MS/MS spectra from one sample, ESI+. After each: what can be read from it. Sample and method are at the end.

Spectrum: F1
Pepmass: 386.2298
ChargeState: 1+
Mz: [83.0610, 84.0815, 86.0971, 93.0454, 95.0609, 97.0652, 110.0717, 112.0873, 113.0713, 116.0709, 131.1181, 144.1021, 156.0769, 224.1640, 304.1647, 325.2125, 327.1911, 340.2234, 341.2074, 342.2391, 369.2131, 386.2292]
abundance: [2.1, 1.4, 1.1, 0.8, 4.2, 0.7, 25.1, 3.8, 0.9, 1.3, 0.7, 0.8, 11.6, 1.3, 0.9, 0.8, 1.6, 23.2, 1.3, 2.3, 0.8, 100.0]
Level 3: related to the [M+H]+ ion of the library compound, CCCCCC(C)NC(Cc1cnc[nH]1)C(=O)O, with +C5H8O4 (+132.0423 Da). Ion C18H32N3O6+, neutral C18H31N3O6. The formula is firmer than the structure. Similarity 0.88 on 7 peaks. Elutes at 2.8 min.
Assigned peaks: m/z 83.0610 C4H7N2+ | m/z 93.0454 C5H5N2+ | m/z 95.0609 C5H7N2+ | m/z 110.0717 C5H8N3+ | m/z 112.0873 C5H10N3+ | m/z 156.0769 C6H10N3O2+ | m/z 340.2234 C17H30N3O4+ | m/z 342.2391 C17H32N3O4+ | m/z 386.2292 C18H32N3O6+ (precursor)

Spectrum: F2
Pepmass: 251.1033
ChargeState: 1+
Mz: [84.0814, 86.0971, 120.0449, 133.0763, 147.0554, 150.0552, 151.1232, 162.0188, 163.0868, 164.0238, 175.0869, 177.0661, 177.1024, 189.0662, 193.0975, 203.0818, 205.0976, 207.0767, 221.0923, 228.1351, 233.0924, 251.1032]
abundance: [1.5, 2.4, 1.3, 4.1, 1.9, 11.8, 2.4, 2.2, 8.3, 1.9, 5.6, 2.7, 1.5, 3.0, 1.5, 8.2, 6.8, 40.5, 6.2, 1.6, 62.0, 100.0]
The ion is C12H15N2O4+. Elutes at 2.8 min.
Assigned peaks: m/z 133.0763 C8H9N2+ | m/z 150.0552 C8H8NO2+ | m/z 163.0868 C9H11N2O+ | m/z 175.0869 C10H11N2O+ | m/z 177.0661 C9H9N2O2+ | m/z 189.0662 C10H9N2O2+ | m/z 203.0818 C11H11N2O2+ | m/z 205.0976 C11H13N2O2+ | m/z 207.0767 C10H11N2O3+ | m/z 221.0923 C11H13N2O3+ | m/z 233.0924 C12H13N2O3+ | m/z 251.1032 C12H15N2O4+ (precursor)

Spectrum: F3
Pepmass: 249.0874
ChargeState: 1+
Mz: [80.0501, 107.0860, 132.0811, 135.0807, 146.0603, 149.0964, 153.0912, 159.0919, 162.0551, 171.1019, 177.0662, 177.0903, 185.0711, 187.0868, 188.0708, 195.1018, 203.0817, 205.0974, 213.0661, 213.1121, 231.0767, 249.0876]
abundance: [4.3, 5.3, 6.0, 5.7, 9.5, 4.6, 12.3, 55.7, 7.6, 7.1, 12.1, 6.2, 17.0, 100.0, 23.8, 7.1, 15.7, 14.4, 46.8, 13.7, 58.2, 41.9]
C12H13N2O4+; most likely C12H12N2O4 as [M+H]+. No structure assigned. Elutes at 2.8 min.
Assigned peaks: m/z 80.0501 C5H6N+ | m/z 107.0860 C8H11+ | m/z 132.0811 C9H10N+ | m/z 135.0807 C9H11O+ | m/z 146.0603 C9H8NO+ | m/z 149.0964 C10H13O+ | m/z 153.0912 C9H13O2+ | m/z 159.0919 C10H11N2+ | m/z 162.0551 C9H8NO2+ | m/z 177.0662 C9H9N2O2+ | m/z 185.0711 C11H9N2O+ | m/z 187.0868 C11H11N2O+ | m/z 188.0708 C11H10NO2+ | m/z 203.0817 C11H11N2O2+ | m/z 205.0974 C11H13N2O2+ | m/z 213.0661 C12H9N2O2+ | m/z 231.0767 C12H11N2O3+ | m/z 249.0876 C12H13N2O4+ (precursor)

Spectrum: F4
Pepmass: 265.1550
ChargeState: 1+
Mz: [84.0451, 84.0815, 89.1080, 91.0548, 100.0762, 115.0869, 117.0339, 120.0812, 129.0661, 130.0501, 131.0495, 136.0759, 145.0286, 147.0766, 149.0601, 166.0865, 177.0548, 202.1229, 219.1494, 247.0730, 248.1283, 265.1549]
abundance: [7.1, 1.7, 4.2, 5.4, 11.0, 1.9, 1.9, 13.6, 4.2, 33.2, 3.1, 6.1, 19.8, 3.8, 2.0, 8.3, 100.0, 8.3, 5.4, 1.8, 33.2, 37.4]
The ion is C14H21N2O3+. Elutes at 2.9 min.
Assigned peaks: m/z 84.0451 C4H6NO+ | m/z 89.1080 C4H13N2+ | m/z 91.0548 C7H7+ | m/z 100.0762 C5H10NO+ | m/z 120.0812 C8H10N+ | m/z 129.0661 C5H9N2O2+ | m/z 130.0501 C5H8NO3+ | m/z 136.0759 C8H10NO+ | m/z 145.0286 C9H5O2+ | m/z 166.0865 C9H12NO2+ | m/z 177.0548 C10H9O3+ | m/z 202.1229 C13H16NO+ | m/z 219.1494 C13H19N2O+ | m/z 248.1283 C14H18NO3+ | m/z 265.1549 C14H21N2O3+ (precursor)

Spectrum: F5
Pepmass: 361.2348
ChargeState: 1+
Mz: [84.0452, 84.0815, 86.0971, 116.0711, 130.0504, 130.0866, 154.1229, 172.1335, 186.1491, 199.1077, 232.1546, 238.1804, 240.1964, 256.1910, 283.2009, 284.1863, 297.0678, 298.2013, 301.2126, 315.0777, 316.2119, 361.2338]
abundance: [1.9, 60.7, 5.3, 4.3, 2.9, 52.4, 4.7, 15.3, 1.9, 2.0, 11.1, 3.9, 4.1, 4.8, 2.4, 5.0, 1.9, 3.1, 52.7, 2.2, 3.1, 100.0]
C17H33N2O6+; most likely C17H32N2O6 as [M+H]+. No structure assigned. Class: Carboxylic acids and derivatives. Elutes at 2.9 min.
Assigned peaks: m/z 84.0815 C5H10N+ | m/z 86.0971 C5H12N+ | m/z 116.0711 C5H10NO2+ | m/z 130.0504 C5H8NO3+ | m/z 130.0866 C6H12NO2+ | m/z 154.1229 C9H16NO+ | m/z 172.1335 C9H18NO2+ | m/z 232.1546 C11H22NO4+ | m/z 238.1804 C14H24NO2+ | m/z 240.1964 C14H26NO2+ | m/z 256.1910 C14H26NO3+ | m/z 284.1863 C15H26NO4+ | m/z 298.2013 C16H28NO4+ | m/z 301.2126 C15H29N2O4+ | m/z 316.2119 C16H30NO5+ | m/z 361.2338 C17H33N2O6+ (precursor)

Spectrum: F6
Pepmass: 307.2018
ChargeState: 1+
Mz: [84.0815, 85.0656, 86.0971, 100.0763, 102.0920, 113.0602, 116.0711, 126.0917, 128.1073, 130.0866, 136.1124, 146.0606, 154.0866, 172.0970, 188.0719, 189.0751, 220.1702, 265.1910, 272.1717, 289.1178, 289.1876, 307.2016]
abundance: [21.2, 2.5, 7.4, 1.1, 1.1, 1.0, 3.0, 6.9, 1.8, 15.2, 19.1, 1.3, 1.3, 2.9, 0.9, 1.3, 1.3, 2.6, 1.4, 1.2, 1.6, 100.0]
C17H27N2O3+; most likely C17H26N2O3 as [M+H]+. No structure assigned. Elutes at 2.9 min.
Assigned peaks: m/z 84.0815 C5H10N+ | m/z 85.0656 C5H9O+ | m/z 86.0971 C5H12N+ | m/z 100.0763 C5H10NO+ | m/z 102.0920 C5H12NO+ | m/z 113.0602 C6H9O2+ | m/z 116.0711 C5H10NO2+ | m/z 126.0917 C7H12NO+ | m/z 128.1073 C7H14NO+ | m/z 130.0866 C6H12NO2+ | m/z 136.1124 C9H14N+ | m/z 146.0606 C9H8NO+ | m/z 154.0866 C8H12NO2+ | m/z 172.0970 C8H14NO3+ | m/z 220.1702 C14H22NO+ | m/z 265.1910 C15H25N2O2+ | m/z 307.2016 C17H27N2O3+ (precursor)
Ranked candidates for C17H26N2O3 [M+H]+: CC(=O)NC(CCCCNCCCc1ccccc1)C(=O)O (in silico), p=0.19 | not listed, p=0.81

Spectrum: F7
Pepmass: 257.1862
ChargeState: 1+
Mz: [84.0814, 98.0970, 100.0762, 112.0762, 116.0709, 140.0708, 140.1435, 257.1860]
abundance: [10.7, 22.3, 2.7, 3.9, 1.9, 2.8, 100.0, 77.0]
C13H25N2O3+; most likely C13H24N2O3 as [M+H]+. No structure assigned. Elutes at 2.9 min.
Assigned peaks: m/z 84.0814 C5H10N+ | m/z 98.0970 C6H12N+ | m/z 140.1435 C9H18N+ | m/z 257.1860 C13H25N2O3+ (precursor)

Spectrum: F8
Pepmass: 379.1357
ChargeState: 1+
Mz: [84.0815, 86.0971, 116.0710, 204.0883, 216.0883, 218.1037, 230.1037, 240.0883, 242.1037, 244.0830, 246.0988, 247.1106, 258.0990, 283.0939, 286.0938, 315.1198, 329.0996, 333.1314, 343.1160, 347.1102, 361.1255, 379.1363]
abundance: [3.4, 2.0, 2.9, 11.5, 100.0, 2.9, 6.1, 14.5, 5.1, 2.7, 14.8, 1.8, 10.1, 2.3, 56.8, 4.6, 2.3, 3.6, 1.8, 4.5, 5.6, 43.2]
C15H19N6O6+; most likely C15H18N6O6 as [M+H]+. No structure assigned. Elutes at 2.9 min.
Assigned peaks: m/z 204.0883 C9H10N5O+ | m/z 216.0883 C10H10N5O+ | m/z 286.0938 C13H12N5O3+ | m/z 315.1198 C14H15N6O3+ | m/z 347.1102 C14H15N6O5+ | m/z 361.1255 C15H17N6O5+ | m/z 379.1363 C15H19N6O6+ (precursor)
Ranked candidates for C15H18N6O6 [M+H]+: COC(=O)NC(C(=O)O)C(O)Cc1c(C)nc2n(C)c3nc[nH]c3c(=O)n12 (in silico), p=0.22 | not listed, p=0.78

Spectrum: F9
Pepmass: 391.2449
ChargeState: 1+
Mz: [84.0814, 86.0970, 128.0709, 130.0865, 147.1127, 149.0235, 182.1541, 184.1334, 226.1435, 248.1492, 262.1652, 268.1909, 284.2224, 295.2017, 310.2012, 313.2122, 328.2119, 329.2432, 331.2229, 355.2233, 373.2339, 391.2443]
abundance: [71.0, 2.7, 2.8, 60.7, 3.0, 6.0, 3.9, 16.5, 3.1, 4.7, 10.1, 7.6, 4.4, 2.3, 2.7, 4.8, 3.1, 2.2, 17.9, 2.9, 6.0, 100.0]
C18H35N2O7+; most likely C18H34N2O7 as [M+H]+. No structure assigned. Elutes at 2.9 min.
Assigned peaks: m/z 84.0814 C5H10N+ | m/z 130.0865 C6H12NO2+ | m/z 147.1127 C6H15N2O2+ | m/z 149.0235 C8H5O3+ | m/z 182.1541 C11H20NO+ | m/z 184.1334 C10H18NO2+ | m/z 226.1435 C12H20NO3+ | m/z 248.1492 C11H22NO5+ | m/z 262.1652 C12H24NO5+ | m/z 268.1909 C15H26NO3+ | m/z 284.2224 C16H30NO3+ | m/z 313.2122 C16H29N2O4+ | m/z 328.2119 C17H30NO5+ | m/z 331.2229 C16H31N2O5+ | m/z 355.2233 C18H31N2O5+ | m/z 373.2339 C18H33N2O6+ | m/z 391.2443 C18H35N2O7+ (precursor)

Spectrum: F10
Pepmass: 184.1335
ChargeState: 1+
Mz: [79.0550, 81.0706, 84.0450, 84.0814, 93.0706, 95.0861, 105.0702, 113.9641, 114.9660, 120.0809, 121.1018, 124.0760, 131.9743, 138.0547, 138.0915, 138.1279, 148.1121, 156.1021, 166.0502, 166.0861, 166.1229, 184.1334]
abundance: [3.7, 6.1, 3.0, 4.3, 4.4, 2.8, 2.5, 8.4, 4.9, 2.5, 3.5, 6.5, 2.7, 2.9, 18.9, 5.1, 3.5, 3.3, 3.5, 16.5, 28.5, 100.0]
The ion is C10H18NO2+. May be an in-source fragment of F9. Elutes at 2.9 min.
Assigned peaks: m/z 79.0550 C6H7+ | m/z 81.0706 C6H9+ | m/z 84.0450 C4H6NO+ | m/z 84.0814 C5H10N+ | m/z 93.0706 C7H9+ | m/z 95.0861 C7H11+ | m/z 105.0702 C8H9+ | m/z 120.0809 C8H10N+ | m/z 124.0760 C7H10NO+ | m/z 138.0915 C8H12NO+ | m/z 138.1279 C9H16N+ | m/z 148.1121 C10H14N+ | m/z 156.1021 C8H14NO2+ | m/z 166.1229 C10H16NO+ | m/z 184.1334 C10H18NO2+ (precursor)

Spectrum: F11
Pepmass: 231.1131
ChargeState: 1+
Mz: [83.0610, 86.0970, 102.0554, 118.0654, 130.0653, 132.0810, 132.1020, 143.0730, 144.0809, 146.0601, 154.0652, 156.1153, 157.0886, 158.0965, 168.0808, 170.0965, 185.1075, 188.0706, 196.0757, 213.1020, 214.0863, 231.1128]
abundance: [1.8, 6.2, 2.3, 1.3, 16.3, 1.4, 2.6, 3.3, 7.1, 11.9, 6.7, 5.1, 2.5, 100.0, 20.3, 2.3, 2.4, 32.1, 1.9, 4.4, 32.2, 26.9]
Tetrahydroharman-3-carboxylic acid, C13H14N2O2, [M+H]+, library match (level 2). SMILES CC1NC(C(=O)O)Cc2c1[nH]c1ccccc21. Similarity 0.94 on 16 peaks. Elutes at 2.9 min.
Assigned peaks: m/z 102.0554 C4H8NO2+ | m/z 118.0654 C8H8N+ | m/z 130.0653 C9H8N+ indolylmethyl (quinolinium) | m/z 132.0810 C9H10N+ | m/z 144.0809 C10H10N+ | m/z 146.0601 C9H8NO+ | m/z 154.0652 C11H8N+ | m/z 158.0965 C11H12N+ | m/z 168.0808 C12H10N+ | m/z 170.0965 C12H12N+ | m/z 185.1075 C12H13N2+ | m/z 188.0706 C11H10NO2+ | m/z 196.0757 C13H10NO+ | m/z 214.0863 C13H12NO2+ | m/z 231.1128 C13H15N2O2+ (precursor)

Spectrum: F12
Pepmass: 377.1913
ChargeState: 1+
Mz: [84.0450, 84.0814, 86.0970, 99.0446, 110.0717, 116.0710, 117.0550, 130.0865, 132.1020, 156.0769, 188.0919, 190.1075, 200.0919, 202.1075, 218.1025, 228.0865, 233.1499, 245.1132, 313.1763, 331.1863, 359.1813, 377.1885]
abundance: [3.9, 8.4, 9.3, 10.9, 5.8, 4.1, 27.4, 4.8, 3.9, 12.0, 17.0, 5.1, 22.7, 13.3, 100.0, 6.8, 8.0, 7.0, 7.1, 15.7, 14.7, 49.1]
C16H29N2O8+; most likely C16H28N2O8 as [M+H]+. No structure assigned. Elutes at 3.0 min.
Assigned peaks: m/z 84.0814 C5H10N+ | m/z 86.0970 C5H12N+ | m/z 99.0446 C5H7O2+ | m/z 116.0710 C5H10NO2+ | m/z 117.0550 C5H9O3+ | m/z 130.0865 C6H12NO2+ | m/z 188.0919 C8H14NO4+ | m/z 190.1075 C8H16NO4+ | m/z 200.0919 C9H14NO4+ | m/z 202.1075 C9H16NO4+ | m/z 218.1025 C9H16NO5+ | m/z 228.0865 C10H14NO5+ | m/z 233.1499 C10H21N2O4+ | m/z 245.1132 C10H17N2O5+ | m/z 313.1763 C15H25N2O5+ | m/z 331.1863 C15H27N2O6+ | m/z 359.1813 C16H27N2O7+ | m/z 377.1885 C16H29N2O8+ (precursor)

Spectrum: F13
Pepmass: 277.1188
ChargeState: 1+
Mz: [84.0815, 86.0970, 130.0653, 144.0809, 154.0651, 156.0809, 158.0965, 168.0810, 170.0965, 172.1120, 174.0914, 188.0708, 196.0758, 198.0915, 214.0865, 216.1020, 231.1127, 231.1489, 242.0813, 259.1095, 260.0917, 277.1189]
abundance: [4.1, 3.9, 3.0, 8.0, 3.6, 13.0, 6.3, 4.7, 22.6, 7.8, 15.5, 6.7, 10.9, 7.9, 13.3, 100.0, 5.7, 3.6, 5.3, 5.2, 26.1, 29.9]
The ion is C14H17N2O4+. Elutes at 3.0 min.
Assigned peaks: m/z 84.0815 C5H10N+ | m/z 144.0809 C10H10N+ | m/z 156.0809 C11H10N+ | m/z 158.0965 C11H12N+ | m/z 168.0810 C12H10N+ | m/z 170.0965 C12H12N+ | m/z 172.1120 C12H14N+ | m/z 174.0914 C11H12NO+ | m/z 188.0708 C11H10NO2+ | m/z 196.0758 C13H10NO+ | m/z 198.0915 C13H12NO+ | m/z 214.0865 C13H12NO2+ | m/z 216.1020 C13H14NO2+ | m/z 231.1127 C13H15N2O2+ | m/z 242.0813 C14H12NO3+ | m/z 259.1095 C14H15N2O3+ | m/z 260.0917 C14H14NO4+ | m/z 277.1189 C14H17N2O4+ (precursor)
Ranked candidates for C14H16N2O4 [M+H]+: O=C(O)CC(NCCc1c[nH]c2ccccc12)C(=O)O, p=0.10 | not listed, p=0.90

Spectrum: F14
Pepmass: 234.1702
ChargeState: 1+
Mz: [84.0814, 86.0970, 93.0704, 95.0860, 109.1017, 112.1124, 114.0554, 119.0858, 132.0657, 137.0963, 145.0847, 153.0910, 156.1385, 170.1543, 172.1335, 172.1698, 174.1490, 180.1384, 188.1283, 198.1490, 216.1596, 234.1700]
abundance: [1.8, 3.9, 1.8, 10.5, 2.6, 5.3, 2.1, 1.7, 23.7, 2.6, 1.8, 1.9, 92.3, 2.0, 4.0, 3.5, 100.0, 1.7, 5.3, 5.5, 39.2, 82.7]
C11H24NO4+; most likely C11H23NO4 as [M+H]+. No structure assigned. Elutes at 3.0 min.
Assigned peaks: m/z 95.0860 C7H11+ | m/z 112.1124 C7H14N+ | m/z 132.0657 C5H10NO3+ | m/z 156.1385 C9H18NO+ | m/z 174.1490 C9H20NO2+ | m/z 188.1283 C9H18NO3+ | m/z 198.1490 C11H20NO2+ | m/z 216.1596 C11H22NO3+ | m/z 234.1700 C11H24NO4+ (precursor)
Ranked candidates for C11H23NO4 [M+H]+: CCCCCC(O)C(CC(=O)O)NCCO (in silico), p=0.10 | not listed, p=0.90

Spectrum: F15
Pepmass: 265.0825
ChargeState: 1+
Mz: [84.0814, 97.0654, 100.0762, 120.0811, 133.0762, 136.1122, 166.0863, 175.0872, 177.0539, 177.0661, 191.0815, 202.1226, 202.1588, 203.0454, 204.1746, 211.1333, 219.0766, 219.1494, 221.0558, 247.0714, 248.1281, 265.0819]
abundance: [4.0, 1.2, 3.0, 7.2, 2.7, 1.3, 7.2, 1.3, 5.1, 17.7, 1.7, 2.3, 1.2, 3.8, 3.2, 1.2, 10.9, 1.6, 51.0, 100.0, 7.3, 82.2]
Ion formula probably C12H13N2O5+. Elutes at 3.0 min.
Assigned peaks: m/z 120.0811 C8H10N+ | m/z 166.0863 C9H12NO2+ | m/z 177.0661 C9H9N2O2+ | m/z 219.0766 C11H11N2O3+ | m/z 221.0558 C10H9N2O4+ | m/z 247.0714 C12H11N2O4+ | m/z 265.0819 C12H13N2O5+ (precursor)

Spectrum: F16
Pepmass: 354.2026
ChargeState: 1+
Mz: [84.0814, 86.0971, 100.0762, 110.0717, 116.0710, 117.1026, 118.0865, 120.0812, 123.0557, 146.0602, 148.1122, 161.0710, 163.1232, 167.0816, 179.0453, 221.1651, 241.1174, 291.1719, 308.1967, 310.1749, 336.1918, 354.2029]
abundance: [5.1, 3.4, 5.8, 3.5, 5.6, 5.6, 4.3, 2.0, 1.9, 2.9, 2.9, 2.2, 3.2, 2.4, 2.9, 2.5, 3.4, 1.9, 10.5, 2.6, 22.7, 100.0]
The ion is C17H28N3O5+. Elutes at 3.0 min.
Assigned peaks: m/z 84.0814 C5H10N+ | m/z 86.0971 C5H12N+ | m/z 100.0762 C5H10NO+ | m/z 110.0717 C5H8N3+ | m/z 116.0710 C5H10NO2+ | m/z 117.1026 C5H13N2O+ | m/z 118.0865 C5H12NO2+ | m/z 120.0812 C8H10N+ | m/z 123.0557 C6H7N2O+ | m/z 146.0602 C9H8NO+ | m/z 148.1122 C10H14N+ | m/z 161.0710 C9H9N2O+ | m/z 163.1232 C10H15N2+ | m/z 167.0816 C8H11N2O2+ | m/z 179.0453 C8H7N2O3+ | m/z 221.1651 C13H21N2O+ | m/z 291.1719 C16H23N2O3+ | m/z 308.1967 C16H26N3O3+ | m/z 336.1918 C17H26N3O4+ | m/z 354.2029 C17H28N3O5+ (precursor)

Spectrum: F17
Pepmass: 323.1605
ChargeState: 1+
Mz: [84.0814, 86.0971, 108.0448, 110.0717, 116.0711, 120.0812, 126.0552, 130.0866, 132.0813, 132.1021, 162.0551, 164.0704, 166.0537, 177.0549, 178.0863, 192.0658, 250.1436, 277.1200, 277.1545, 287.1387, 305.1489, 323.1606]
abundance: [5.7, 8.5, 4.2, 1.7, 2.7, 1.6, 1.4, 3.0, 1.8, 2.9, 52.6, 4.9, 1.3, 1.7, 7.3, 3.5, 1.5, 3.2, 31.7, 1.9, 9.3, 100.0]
C16H23N2O5+; most likely C16H22N2O5 as [M+H]+. No structure assigned. Elutes at 3.0 min.
Assigned peaks: m/z 84.0814 C5H10N+ | m/z 86.0971 C5H12N+ | m/z 108.0448 C6H6NO+ | m/z 116.0711 C5H10NO2+ | m/z 130.0866 C6H12NO2+ | m/z 132.1021 C6H14NO2+ | m/z 162.0551 C9H8NO2+ | m/z 164.0704 C9H10NO2+ | m/z 178.0863 C10H12NO2+ | m/z 192.0658 C10H10NO3+ | m/z 277.1200 C14H17N2O4+ | m/z 277.1545 C15H21N2O3+ | m/z 305.1489 C16H21N2O4+ | m/z 323.1606 C16H23N2O5+ (precursor)

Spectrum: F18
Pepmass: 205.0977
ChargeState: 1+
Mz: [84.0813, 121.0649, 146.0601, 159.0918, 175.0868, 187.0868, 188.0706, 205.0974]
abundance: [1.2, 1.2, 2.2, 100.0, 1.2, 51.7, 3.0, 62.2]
The ion is C11H13N2O2+. Elutes at 3.0 min.
Assigned peaks: m/z 159.0918 C10H11N2+ | m/z 187.0868 C11H11N2O+ | m/z 205.0974 C11H13N2O2+ (precursor)

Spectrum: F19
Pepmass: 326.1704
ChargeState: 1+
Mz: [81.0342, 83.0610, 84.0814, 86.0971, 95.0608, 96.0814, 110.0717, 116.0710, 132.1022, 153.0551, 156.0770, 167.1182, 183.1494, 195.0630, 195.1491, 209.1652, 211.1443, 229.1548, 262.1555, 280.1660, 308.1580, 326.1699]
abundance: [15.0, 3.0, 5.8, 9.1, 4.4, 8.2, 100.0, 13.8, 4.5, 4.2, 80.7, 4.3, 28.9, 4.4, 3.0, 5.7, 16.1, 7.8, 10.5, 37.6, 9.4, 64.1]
C15H24N3O5+; most likely C15H23N3O5 as [M+H]+. No structure assigned. Elutes at 3.0 min.
Assigned peaks: m/z 81.0342 C5H5O+ | m/z 84.0814 C5H10N+ | m/z 86.0971 C5H12N+ | m/z 95.0608 C5H7N2+ | m/z 96.0814 C6H10N+ | m/z 110.0717 C5H8N3+ | m/z 116.0710 C5H10NO2+ | m/z 132.1022 C6H14NO2+ | m/z 153.0551 C8H9O3+ | m/z 156.0770 C6H10N3O2+ | m/z 167.1182 C9H15N2O+ | m/z 183.1494 C10H19N2O+ | m/z 209.1652 C12H21N2O+ | m/z 211.1443 C11H19N2O2+ | m/z 229.1548 C11H21N2O3+ | m/z 262.1555 C14H20N3O2+ | m/z 280.1660 C14H22N3O3+ | m/z 326.1699 C15H24N3O5+ (precursor)
Ranked candidates for C15H23N3O5 [M+H]+: O=C(O)CCCCCCCC(=O)NC(Cc1cnc[nH]1)C(=O)O (in silico), p=0.19 | not listed, p=0.81

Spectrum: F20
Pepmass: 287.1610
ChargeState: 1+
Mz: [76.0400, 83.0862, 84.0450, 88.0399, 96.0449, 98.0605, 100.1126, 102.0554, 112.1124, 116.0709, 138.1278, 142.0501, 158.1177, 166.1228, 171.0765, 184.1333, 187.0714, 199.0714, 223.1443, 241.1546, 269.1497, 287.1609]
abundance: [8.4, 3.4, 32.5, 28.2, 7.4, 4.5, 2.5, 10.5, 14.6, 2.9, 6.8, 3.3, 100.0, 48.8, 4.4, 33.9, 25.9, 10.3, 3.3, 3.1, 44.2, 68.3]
The ion is C13H23N2O5+. Elutes at 3.0 min.
Assigned peaks: m/z 76.0400 C2H6NO2+ | m/z 84.0450 C4H6NO+ | m/z 88.0399 C3H6NO2+ | m/z 96.0449 C5H6NO+ | m/z 98.0605 C5H8NO+ | m/z 102.0554 C4H8NO2+ | m/z 112.1124 C7H14N+ | m/z 138.1278 C9H16N+ | m/z 158.1177 C8H16NO2+ | m/z 166.1228 C10H16NO+ | m/z 171.0765 C7H11N2O3+ | m/z 184.1333 C10H18NO2+ | m/z 187.0714 C7H11N2O4+ | m/z 199.0714 C8H11N2O4+ | m/z 269.1497 C13H21N2O4+ | m/z 287.1609 C13H23N2O5+ (precursor)

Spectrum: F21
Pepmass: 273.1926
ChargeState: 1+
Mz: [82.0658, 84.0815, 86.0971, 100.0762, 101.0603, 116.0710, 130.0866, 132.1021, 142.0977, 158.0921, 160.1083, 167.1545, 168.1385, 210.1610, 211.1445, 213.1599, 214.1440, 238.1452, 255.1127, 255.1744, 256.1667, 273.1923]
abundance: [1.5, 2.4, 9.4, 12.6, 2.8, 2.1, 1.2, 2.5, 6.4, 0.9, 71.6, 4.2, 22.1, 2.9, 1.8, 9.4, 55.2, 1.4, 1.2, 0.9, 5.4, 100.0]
C12H25N4O3+; most likely C12H24N4O3 as [M+H]+. No structure assigned. Elutes at 3.1 min.
Assigned peaks: m/z 86.0971 C5H12N+ | m/z 100.0762 C5H10NO+ | m/z 142.0977 C6H12N3O+ | m/z 160.1083 C6H14N3O2+ | m/z 167.1545 C10H19N2+ | m/z 168.1385 C10H18NO+ | m/z 210.1610 C11H20N3O+ | m/z 213.1599 C11H21N2O2+ | m/z 214.1440 C11H20NO3+ | m/z 256.1667 C12H22N3O3+ | m/z 273.1923 C12H25N4O3+ (precursor)
Ranked candidates for C12H24N4O3 [M+H]+: CCC(C)C(NC(=O)CCCCNC(=N)N)C(=O)O (in silico), p=0.18 | CC(C)CC(NC(=O)CCCCNC(=N)N)C(=O)O (in silico), p=0.04 | not listed, p=0.78

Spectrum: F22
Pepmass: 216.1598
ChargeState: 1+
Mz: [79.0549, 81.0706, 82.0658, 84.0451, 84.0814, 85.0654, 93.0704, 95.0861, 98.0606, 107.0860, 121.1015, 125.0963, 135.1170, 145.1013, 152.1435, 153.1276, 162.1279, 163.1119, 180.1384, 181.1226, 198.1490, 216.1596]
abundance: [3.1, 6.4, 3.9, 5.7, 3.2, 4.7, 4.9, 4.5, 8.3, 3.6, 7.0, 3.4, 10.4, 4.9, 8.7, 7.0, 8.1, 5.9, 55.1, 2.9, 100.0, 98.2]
The ion is C11H22NO3+. Elutes at 3.1 min.
Assigned peaks: m/z 81.0706 C6H9+ | m/z 84.0451 C4H6NO+ | m/z 85.0654 C5H9O+ | m/z 93.0704 C7H9+ | m/z 95.0861 C7H11+ | m/z 98.0606 C5H8NO+ | m/z 135.1170 C10H15+ | m/z 145.1013 C11H13+ | m/z 152.1435 C10H18N+ | m/z 153.1276 C10H17O+ | m/z 162.1279 C11H16N+ | m/z 163.1119 C11H15O+ | m/z 180.1384 C11H18NO+ | m/z 198.1490 C11H20NO2+ | m/z 216.1596 C11H22NO3+ (precursor)

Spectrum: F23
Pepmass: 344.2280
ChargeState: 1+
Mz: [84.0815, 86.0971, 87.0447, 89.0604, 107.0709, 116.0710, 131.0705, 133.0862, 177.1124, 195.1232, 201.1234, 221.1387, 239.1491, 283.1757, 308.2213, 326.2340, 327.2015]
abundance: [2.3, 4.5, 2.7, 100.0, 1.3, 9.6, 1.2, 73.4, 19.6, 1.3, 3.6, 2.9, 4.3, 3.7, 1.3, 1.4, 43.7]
[M+NH4]+ of C14H30O8: heptaethylene glycol, OCCOCCOCCOCCOCCOCCOCCO. Class: Organooxygen compounds. Elutes at 3.1 min.
Assigned peaks: m/z 89.0604 C4H9O2+ from *CCOCCO | m/z 133.0862 C6H13O3+ from *CCOCCOCCO | m/z 177.1124 C8H17O4+ from *CCOCCOCCOCCO | m/z 239.1491 C10H23O6+ from *OCCOCCOCCOCCOCCO | m/z 327.2015 C14H31O8+
Ranked candidates for C14H30O8 [M+NH4]+: heptaethylene glycol, OCCOCCOCCOCCOCCOCCOCCO, p=0.95 | not listed, p=0.05

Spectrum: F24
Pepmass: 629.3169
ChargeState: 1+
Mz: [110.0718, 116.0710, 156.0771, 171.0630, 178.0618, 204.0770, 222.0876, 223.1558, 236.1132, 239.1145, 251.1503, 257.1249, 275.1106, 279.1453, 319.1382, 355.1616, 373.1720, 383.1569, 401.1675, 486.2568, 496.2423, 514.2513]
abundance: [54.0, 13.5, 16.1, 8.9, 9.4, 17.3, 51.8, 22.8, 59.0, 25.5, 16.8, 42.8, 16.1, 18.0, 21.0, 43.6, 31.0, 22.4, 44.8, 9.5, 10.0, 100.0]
C27H45N6O11+; most likely C27H44N6O11 as [M+H]+. No structure assigned. Class: Carboxylic acids and derivatives. Elutes at 3.1 min.
Assigned peaks: m/z 110.0718 C5H8N3+ | m/z 116.0710 C5H10NO2+ | m/z 156.0771 C6H10N3O2+ | m/z 178.0618 C8H8N3O2+ | m/z 204.0770 C10H10N3O2+ | m/z 222.0876 C10H12N3O3+ | m/z 223.1558 C11H19N4O+ | m/z 236.1132 C9H18NO6+ | m/z 239.1145 C10H15N4O3+ | m/z 275.1106 C8H15N6O5+ | m/z 401.1675 C16H25N4O8+ | m/z 486.2568 C21H36N5O8+ | m/z 496.2423 C22H34N5O8+ | m/z 514.2513 C22H36N5O9+
Ranked candidates for C27H44N6O11 [M+H]+: CCC(C)C(NC(=O)C(Cc1cnc[nH]1)NC(=O)C(NCC(=O)C(O)C(O)C(O)CO)C(C)O)C(=O)N1CCCC1C(=O)O (in silico), p=0.15 | not listed, p=0.85

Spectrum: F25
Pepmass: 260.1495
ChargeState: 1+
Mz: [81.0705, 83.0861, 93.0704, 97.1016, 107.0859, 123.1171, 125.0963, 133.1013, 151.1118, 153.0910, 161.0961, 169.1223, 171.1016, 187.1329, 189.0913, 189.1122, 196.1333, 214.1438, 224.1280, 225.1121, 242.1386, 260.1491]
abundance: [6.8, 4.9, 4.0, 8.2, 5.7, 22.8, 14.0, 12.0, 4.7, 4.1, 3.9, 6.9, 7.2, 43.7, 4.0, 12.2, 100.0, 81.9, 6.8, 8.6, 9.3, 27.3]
C12H22NO5+; most likely C12H21NO5 as [M+H]+. No structure assigned. Elutes at 3.1 min.
Assigned peaks: m/z 81.0705 C6H9+ | m/z 83.0861 C6H11+ | m/z 97.1016 C7H13+ | m/z 107.0859 C8H11+ | m/z 123.1171 C9H15+ | m/z 125.0963 C8H13O+ | m/z 133.1013 C10H13+ | m/z 151.1118 C10H15O+ | m/z 153.0910 C9H13O2+ | m/z 169.1223 C10H17O2+ | m/z 171.1016 C9H15O3+ | m/z 187.1329 C10H19O3+ | m/z 189.1122 C9H17O4+ | m/z 196.1333 C11H18NO2+ | m/z 214.1438 C11H20NO3+ | m/z 224.1280 C12H18NO3+ | m/z 225.1121 C12H17O4+ | m/z 242.1386 C12H20NO4+ | m/z 260.1491 C12H22NO5+ (precursor)

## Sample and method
Species: Mus musculus
Instrument: Q Exactive
Study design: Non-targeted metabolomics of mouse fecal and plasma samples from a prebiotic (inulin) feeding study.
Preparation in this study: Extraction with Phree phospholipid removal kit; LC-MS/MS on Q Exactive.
Extract: Phree phospholipid removal kit
Treatment: inulin prebiotic
Material: feces
Study: Plasma and Fecal Samples
Tags: metabolomics, plasma
